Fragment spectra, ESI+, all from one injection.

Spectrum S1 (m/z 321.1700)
top [over 70%]: 167.0705 [C9H11O3+],205.0862 [C12H13O3+] | high [30 to 70%]: 303.1594 [C18H23O4+],165.0548 [C9H9O3+],285.1489 [C18H21O3+] | mid [10 to 30%]: 275.1641 [C17H23O3+],199.1695,109.1014 [C8H13+],191.0705 [C11H11O3+],95.0856 [C7H11+],81.0702 [C6H9+],257.1542 [C17H21O2+],151.0755 [C9H11O2+],121.1013,97.1013 [C7H13+],93.0701 [C7H9+],69.0702 [C5H9+],168.0736,107.0857 [C8H11+],304.1627,55.0548 [C4H7+],125.0963 [C8H13O+]
Identity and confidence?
Ion formula C18H25O5+; adduct and structure open. RT = 246 s

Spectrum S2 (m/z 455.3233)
top [over 70%]: 149.0963 [C10H13O+] | high [30 to 70%]: 189.1276 [C13H17O+] | mid [10 to 30%]: 165.0912 [C10H13O2+],109.1013 [C8H13+],81.0701 [C6H9+],95.0857 [C7H11+],455.3297,126.0220,69.0703 [C5H9+],203.1434 [C14H19O+],107.0856 [C8H11+],121.1012,93.0700 [C7H9+],167.0703 [C9H11O3+],119.0857 [C9H11+],133.1013 [C10H13+],105.0700 [C8H9+],175.1120 [C12H15O+],135.1170 [C10H15+],72.0811 [C4H10N+],145.1015 [C11H13+],147.1170 [C11H15+]
Best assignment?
Ion formula C23H43N4O5+; adduct and structure open. Another ion of the same compound would help confirm this. RT = 251 s

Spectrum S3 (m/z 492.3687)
top [over 70%]: 149.0964 [C10H13O+] | high [30 to 70%]: 189.1276 [C13H17O+],85.0286 [C4H5O2+] | mid [10 to 30%]: 133.1014 [C10H13+],203.1433 [C14H19O+],147.1170 [C11H15+],81.0701 [C6H9+],121.1013,175.1120 [C12H15O+],123.0442 [C7H7O2+],109.1013 [C8H13+],95.0857 [C7H11+],107.0857 [C8H11+],93.0700 [C7H9+],135.1170 [C10H15+] | low [up to 10%]: 150.0997,163.0757 [C10H11O2+],190.1309,201.1275 [C14H17O+],60.0813,151.0755 [C9H11O2+],119.0857 [C9H11+]
Which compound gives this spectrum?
Best ion formula, uncertain: C29H50NO5+. RT = 252 s

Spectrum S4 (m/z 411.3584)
top [over 70%]: 411.3586 [precursor],72.0812 [C4H10N+],393.3479 [C24H45N2O2+],81.0702 [C6H9+] | high [30 to 70%]: 376.3216 [C24H42NO2+],95.0856 [C7H11+],121.1013,109.1013 [C8H13+],60.0449 [C2H6NO+] | mid [10 to 30%]: 67.0547 [C5H7+],209.0591,85.0287 [C4H5O2+],331.2247,135.1172 [C10H15+],107.0856 [C8H11+],123.1169 [C9H15+],191.0487,377.3251,69.0703 [C5H9+],394.3527,149.1330 [C11H17+],93.0699 [C7H9+]
Best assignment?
Best ion formula, uncertain: C24H47N2O3+. RT = 255 s

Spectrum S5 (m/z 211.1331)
top [over 70%]: 147.1171 [C11H15+],149.0600 | high [30 to 70%]: 81.0701 [C6H9+],105.0337,119.0858 [C9H11+],105.0701 [C8H9+],123.1171 [C9H15+] | mid [10 to 30%]: 157.1014 [C12H13+],165.1277 [C11H17O+],91.0544 [C7H7+],121.1013,175.1120 [C12H15O+],95.0856 [C7H11+],67.0547 [C5H7+],107.0858 [C8H11+],93.0700 [C7H9+],69.0703 [C5H9+],133.1014 [C10H13+],97.0649 [C6H9O+],109.0650 [C7H9O+],79.0545 [C6H7+],148.1205
Best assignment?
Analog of FA 12:2;O2; mass difference -18.0106, -H2O. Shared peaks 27, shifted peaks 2. That gives C12H19O3+. The scaffold is a hypothesis. RT = 257 s

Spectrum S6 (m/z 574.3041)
top [over 70%]: 85.0286 [C4H5O2+] | high [30 to 70%]: 123.0442 [C7H7O2+],494.3484 [C28H48NO6+] | mid [10 to 30%]: 60.0813 [C3H10N+],333.2427 [C21H33O3+] | low [up to 10%]: 495.3520,81.0702 [C6H9+],144.1022 [C7H14NO2+],95.0857 [C7H11+],89.0598 [C4H9O2+],109.1013 [C8H13+]
Identity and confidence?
Ion C28H48NO9S+, likely [M+H]+ of C28H47NO9S; structure open. RT = 259 s.
Ranked candidates for C28H47NO9S [M+H]+: 0.22 C[N+](C)(C)CC(CC(=O)[O-])OC(=O)CCCCCCCCCCCCCCc1cc(O)cc(OS(=O)(=O)O)c1 (in silico) | 0.78 something else

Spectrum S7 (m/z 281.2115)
top [over 70%]: 249.1852 [C16H25O2+],121.1013 | high [30 to 70%]: 133.1015 [C10H13+],95.0856 [C7H11+],137.0963 [C9H13O+],81.0701 [C6H9+],135.1170 [C10H15+],107.0857 [C8H11+],67.0547 [C5H7+],231.1747 [C16H23O+],93.0700 [C7H9+] | mid [10 to 30%]: 151.1119 [C10H15O+],225.1026,213.1642 [C16H21+],83.0857 [C6H11+],147.1170 [C11H15+],119.0857 [C9H11+],281.2098 [precursor],109.1014 [C8H13+],79.0545 [C6H7+],111.0806 [C7H11O+],91.0543 [C7H7+]
Which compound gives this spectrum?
Ion formula C17H29O3+; adduct and structure open. RT = 262 s

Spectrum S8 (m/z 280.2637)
top [over 70%]: 280.2639 [precursor] | mid [10 to 30%]: 81.0701 [C6H9+],95.0857 [C7H11+],67.0547 [C5H7+],69.0703 [C5H9+],56.0500 [C3H6N+],83.0858 [C6H11+] | low [up to 10%]: 250.2533 [C17H32N+],109.1013 [C8H13+],55.0548 [C4H7+],262.2532 [C18H32N+],93.0700 [C7H9+],121.1013,97.1013 [C7H13+],107.0857 [C8H11+],135.1170 [C10H15+],79.0545 [C6H7+],82.0654 [C5H8N+],133.1013 [C10H13+],123.1169 [C9H15+],57.0704 [C4H9+],119.0858 [C9H11+]
Best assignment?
Ion formula C18H34NO+; adduct and structure open. RT = 269 s

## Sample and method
Source: Mus musculus
Mass spectrometer: Q Exactive
Material: feces
Method: C18 positive mode DDA Q Exactive
Dataset: Maternal Infant Mouse Antibiotics
Repository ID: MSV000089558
